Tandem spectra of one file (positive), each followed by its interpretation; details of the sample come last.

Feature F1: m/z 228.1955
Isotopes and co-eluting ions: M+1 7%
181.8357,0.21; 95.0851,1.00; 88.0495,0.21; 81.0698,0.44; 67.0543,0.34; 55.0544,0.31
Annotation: Ion formula C13H26NO2+; adduct and structure open. Confidence 1.00. Eluted at 15.8 min. Collision energy 50.
Fragment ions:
m/z 95.0851 C7H11+ (C6H15NO2 lost)
m/z 81.0698 C6H9+ (C7H17NO2 lost)
m/z 67.0543 C5H7+ (C8H19NO2 lost)
m/z 55.0544 C4H7+ (C9H19NO2 lost)

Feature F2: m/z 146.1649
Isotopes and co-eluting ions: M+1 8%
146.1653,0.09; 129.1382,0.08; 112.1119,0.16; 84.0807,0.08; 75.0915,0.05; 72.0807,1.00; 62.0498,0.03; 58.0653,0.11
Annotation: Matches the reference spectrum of spermidine. Formula C7H19N3, ion [M+H]+, structure NCCCCNCCCN. Stereochemistry is not determined. Class: Organonitrogen compounds. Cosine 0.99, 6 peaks. Eluted at 15.8 min. Collision energy 50.
Fragment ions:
m/z 146.1653 C7H20N3+ (precursor)
m/z 129.1382 C7H17N2+ (NH3 lost)
m/z 75.0915 C3H11N2+ (C4H9N lost)
m/z 72.0807 C4H10N+ (*CCCCN)
m/z 58.0653 C3H8N+ (C4H12N2 lost)

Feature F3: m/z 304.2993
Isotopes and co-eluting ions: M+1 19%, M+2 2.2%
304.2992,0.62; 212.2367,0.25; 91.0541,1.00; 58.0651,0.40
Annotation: [M]+ of C21H38N: Benzododecinium, CCCCCCCCCCCC[N+](C)(C)Cc1ccccc1, or an isomer much like it. Class: Benzene and substituted derivatives. Confidence 0.97. Eluted at 15.6 min. Collision energy 50.
Candidates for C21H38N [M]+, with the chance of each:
Benzododecinium, CCCCCCCCCCCC[N+](C)(C)Cc1ccccc1, p=0.97
none of these, p=0.03
Fragment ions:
m/z 304.2992 C21H38N+ (precursor)
m/z 212.2367 C14H30N+ (C7H8 lost)
m/z 91.0541 C7H7+
m/z 58.0651 C3H8N+

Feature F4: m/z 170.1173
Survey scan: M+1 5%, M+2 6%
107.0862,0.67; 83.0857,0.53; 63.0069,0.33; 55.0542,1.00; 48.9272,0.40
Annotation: Ion formula C9H16NO2+; adduct and structure open. Confidence 0.98. Eluted at 15.8 min. Collision energy 50.
Fragment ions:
m/z 107.0862 C8H11+ (CH5NO2 lost)
m/z 83.0857 C6H11+ (C3H5NO2 lost)
m/z 55.0542 C4H7+ (C5H9NO2 lost)

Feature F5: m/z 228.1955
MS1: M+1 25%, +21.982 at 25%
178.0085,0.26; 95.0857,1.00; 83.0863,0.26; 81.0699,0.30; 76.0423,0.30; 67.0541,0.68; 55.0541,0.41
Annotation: Ion formula C13H26NO2+; adduct and structure open. Confidence 1.00. Eluted at 15.7 min. Collision energy 50.
Fragment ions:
m/z 95.0857 C7H11+ (C6H15NO2 lost)
m/z 83.0863 C6H11+ (C7H15NO2 lost)
m/z 81.0699 C6H9+ (C7H17NO2 lost)
m/z 67.0541 C5H7+ (C8H19NO2 lost)
m/z 55.0541 C4H7+ (C9H19NO2 lost)

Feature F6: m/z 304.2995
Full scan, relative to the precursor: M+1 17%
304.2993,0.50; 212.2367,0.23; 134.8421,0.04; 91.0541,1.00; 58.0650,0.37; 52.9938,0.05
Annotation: Ion formula C21H38N+; adduct and structure open. Class: Benzene and substituted derivatives. Confidence 1.00. Eluted at 15.8 min. Collision energy 50.
Fragment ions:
m/z 304.2993 C21H38N+ (precursor)
m/z 212.2367 C14H30N+ (C7H8 lost)
m/z 91.0541 C7H7+
m/z 58.0650 C3H8N+

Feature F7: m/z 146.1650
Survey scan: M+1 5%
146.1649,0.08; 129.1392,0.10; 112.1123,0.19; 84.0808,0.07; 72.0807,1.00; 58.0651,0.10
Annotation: Putatively spermidine (C7H19N3, [M+H]+): NCCCCNCCCN Stereochemistry is not determined. (Organic nitrogen compounds / Organonitrogen compounds). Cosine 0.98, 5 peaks. Eluted at 15.7 min. Collision energy 50.
Fragment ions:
m/z 146.1649 C7H20N3+ (precursor)
m/z 129.1392 C7H17N2+ (NH3 lost)
m/z 72.0807 C4H10N+ (*CCCCN)
m/z 58.0651 C3H8N+ (C4H12N2 lost)

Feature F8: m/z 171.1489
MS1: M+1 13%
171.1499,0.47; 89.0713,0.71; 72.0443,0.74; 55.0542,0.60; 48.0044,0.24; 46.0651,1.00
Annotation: C9H19N2O+; most likely C9H18N2O as [M+H]+. No structure assigned. Class: Organic carbonic acids and derivatives. Confidence 0.99. Eluted at 15.8 min. Collision energy 50.
Candidates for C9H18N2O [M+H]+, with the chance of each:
3-Cyclohexyl-1,1-dimethylurea, CN(C)C(=O)NC1CCCCC1, p=0.31
none of these, p=0.69
Fragment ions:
m/z 171.1499 C9H19N2O+ (precursor)
m/z 89.0713 C3H9N2O+ (C6H10 lost)
m/z 72.0443 C3H6NO+ (C6H13N lost)
m/z 55.0542 C4H7+ (C5H12N2O lost)
m/z 46.0651 C2H8N+ (C7H11NO lost)

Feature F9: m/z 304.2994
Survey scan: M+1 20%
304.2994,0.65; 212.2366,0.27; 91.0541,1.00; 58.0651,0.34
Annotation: [M]+ of C21H38N: Benzododecinium, CCCCCCCCCCCC[N+](C)(C)Cc1ccccc1, or an isomer much like it. Class: Benzene and substituted derivatives. Confidence 0.97. Eluted at 15.7 min. Collision energy 50.
Candidates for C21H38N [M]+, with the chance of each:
Benzododecinium, CCCCCCCCCCCC[N+](C)(C)Cc1ccccc1, p=0.97
none of these, p=0.03
Fragment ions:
m/z 304.2994 C21H38N+ (precursor)
m/z 212.2366 C14H30N+ (C7H8 lost)
m/z 91.0541 C7H7+
m/z 58.0651 C3H8N+

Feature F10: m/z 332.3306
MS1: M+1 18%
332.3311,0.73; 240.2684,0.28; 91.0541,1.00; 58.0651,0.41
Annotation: [M]+ of C23H42N: Benzyl-dimethyl-tetradecylammonium, CCCCCCCCCCCCCC[N+](C)(C)Cc1ccccc1, or an isomer much like it. Class: Benzene and substituted derivatives. Confidence 0.97. Eluted at 15.7 min. Collision energy 50.
Candidates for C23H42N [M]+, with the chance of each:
Benzyl-dimethyl-tetradecylammonium, CCCCCCCCCCCCCC[N+](C)(C)Cc1ccccc1, p=0.97
none of these, p=0.03
Fragment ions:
m/z 332.3311 C23H42N+ (precursor)
m/z 240.2684 C16H34N+ (C7H8 lost)
m/z 91.0541 C7H7+
m/z 58.0651 C3H8N+

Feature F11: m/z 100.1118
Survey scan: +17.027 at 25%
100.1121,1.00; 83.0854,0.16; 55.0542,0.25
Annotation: Ion formula C6H14N+; adduct and structure open. Confidence 1.00. Eluted at 15.8 min. Collision energy 50.
Fragment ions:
m/z 100.1121 C6H14N+ (precursor)
m/z 83.0854 C6H11+ (NH3 lost)
m/z 55.0542 C4H7+ (C2H7N lost)

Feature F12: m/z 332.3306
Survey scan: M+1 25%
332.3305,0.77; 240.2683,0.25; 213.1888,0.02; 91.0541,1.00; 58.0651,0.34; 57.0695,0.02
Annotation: Ion formula C23H42N+; adduct and structure open. Class: Benzene and substituted derivatives. Confidence 1.00. Eluted at 15.8 min. Collision energy 50.
Fragment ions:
m/z 332.3305 C23H42N+ (precursor)
m/z 240.2683 C16H34N+ (C7H8 lost)
m/z 91.0541 C7H7+
m/z 58.0651 C3H8N+

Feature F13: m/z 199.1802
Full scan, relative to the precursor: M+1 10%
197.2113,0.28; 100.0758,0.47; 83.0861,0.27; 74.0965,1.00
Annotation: C11H23N2O+; most likely C11H22N2O as [M+H]+. No structure assigned. Class: Organic carbonic acids and derivatives. Confidence 0.94. Eluted at 15.7 min. Collision energy 50.
Candidates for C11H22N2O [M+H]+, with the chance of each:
3-cyclohexyl-1,1-diethylurea, CCN(CC)C(=O)NC1CCCCC1, p=0.20
none of these, p=0.80
Fragment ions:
m/z 100.0758 C5H10NO+ (C6H13N lost)
m/z 83.0861 C6H11+ (C5H12N2O lost)
m/z 74.0965 C4H12N+ (C7H11NO lost)

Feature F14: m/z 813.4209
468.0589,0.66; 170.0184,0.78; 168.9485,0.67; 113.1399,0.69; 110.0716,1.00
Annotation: Unknown. Eluted at 15.7 min. Collision energy 50.

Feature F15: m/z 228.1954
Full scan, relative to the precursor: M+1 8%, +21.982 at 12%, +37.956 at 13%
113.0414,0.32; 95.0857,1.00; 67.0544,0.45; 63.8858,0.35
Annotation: Ion formula C13H26NO2+; adduct and structure open. Confidence 0.99. Eluted at 15.7 min. Collision energy 50.
Fragment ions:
m/z 95.0857 C7H11+ (C6H15NO2 lost)
m/z 67.0544 C5H7+ (C8H19NO2 lost)

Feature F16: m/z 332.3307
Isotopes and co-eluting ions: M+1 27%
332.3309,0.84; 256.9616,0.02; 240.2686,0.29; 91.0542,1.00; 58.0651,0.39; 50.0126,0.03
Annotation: Ion formula C23H42N+; adduct and structure open. Class: Benzene and substituted derivatives. Confidence 1.00. Eluted at 15.8 min. Collision energy 50.
Fragment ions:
m/z 332.3309 C23H42N+ (precursor)
m/z 240.2686 C16H34N+ (C7H8 lost)
m/z 91.0542 C7H7+
m/z 58.0651 C3H8N+

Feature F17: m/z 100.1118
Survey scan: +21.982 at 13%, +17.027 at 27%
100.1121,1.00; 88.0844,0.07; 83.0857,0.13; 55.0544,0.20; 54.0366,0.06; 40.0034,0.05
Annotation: Ion formula C6H14N+; adduct and structure open. Confidence 1.00. Eluted at 15.7 min. Collision energy 50.
Fragment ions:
m/z 100.1121 C6H14N+ (precursor)
m/z 83.0857 C6H11+ (NH3 lost)
m/z 55.0544 C4H7+ (C2H7N lost)

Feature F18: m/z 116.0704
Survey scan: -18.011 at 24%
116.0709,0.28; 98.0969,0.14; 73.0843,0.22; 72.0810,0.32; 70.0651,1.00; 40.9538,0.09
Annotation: Proline, O=C(O)C1CCCN1; C5H9NO2, [M+H]+. No standard was run. Class: Carboxylic acids and derivatives. Confidence 0.93. Eluted at 15.7 min. Collision energy 50.
Candidates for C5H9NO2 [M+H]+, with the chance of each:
Proline, O=C(O)C1CCCN1, p=0.93
none of these, p=0.07
Fragment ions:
m/z 116.0709 C5H10NO2+ (precursor)
m/z 72.0810 C4H10N+ (CO2 lost)
m/z 70.0651 C4H8N+ pyrrolinium (proline/pyrrolidine immonium)

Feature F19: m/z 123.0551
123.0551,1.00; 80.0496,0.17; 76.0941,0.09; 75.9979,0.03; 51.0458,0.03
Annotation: C6H7N2O+; most likely C6H6N2O as [M+H]+. No structure assigned. Confidence 0.93. Eluted at 15.8 min. Collision energy 50.
Candidates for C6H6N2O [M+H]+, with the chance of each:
Nicotinamide, NC(=O)c1cccnc1, p=0.43
Isonicotinamide, NC(=O)c1ccncc1, p=0.10
4H-pyrrolo[1,2-e][1,2,5]oxadiazine, C1=NOc2cccn2C1, p=0.06
none of these, p=0.41
Fragment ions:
m/z 123.0551 C6H7N2O+ (precursor)
m/z 80.0496 C5H6N+ (HNCO lost)

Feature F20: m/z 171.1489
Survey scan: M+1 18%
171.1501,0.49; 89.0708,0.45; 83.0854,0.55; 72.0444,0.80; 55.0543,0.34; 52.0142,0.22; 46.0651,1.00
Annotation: 3-Cyclohexyl-1,1-dimethylurea, CN(C)C(=O)NC1CCCCC1; C9H18N2O, [M+H]+. No standard was run. Class: Organic carbonic acids and derivatives. Confidence 0.92. Eluted at 15.8 min. Collision energy 50.
Candidates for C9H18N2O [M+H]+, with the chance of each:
3-Cyclohexyl-1,1-dimethylurea, CN(C)C(=O)NC1CCCCC1, p=0.92
none of these, p=0.08
Fragment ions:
m/z 171.1501 C9H19N2O+ (precursor)
m/z 89.0708 C3H9N2O+ (C6H10 lost)
m/z 83.0854 C6H11+ (*C1CCCCC1)
m/z 72.0444 C3H6NO+ (C6H13N lost)
m/z 55.0543 C4H7+ (C5H12N2O lost)
m/z 46.0651 C2H8N+ (C7H11NO lost)

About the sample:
Sample origin: Homo sapiens (uninfected)
Mass spectrometer: Thermo Orbitrap Exploris 240
Treatment: vehicle (DMSO)
Material: red blood cells
Health: uninfected
Time: 8 h
Run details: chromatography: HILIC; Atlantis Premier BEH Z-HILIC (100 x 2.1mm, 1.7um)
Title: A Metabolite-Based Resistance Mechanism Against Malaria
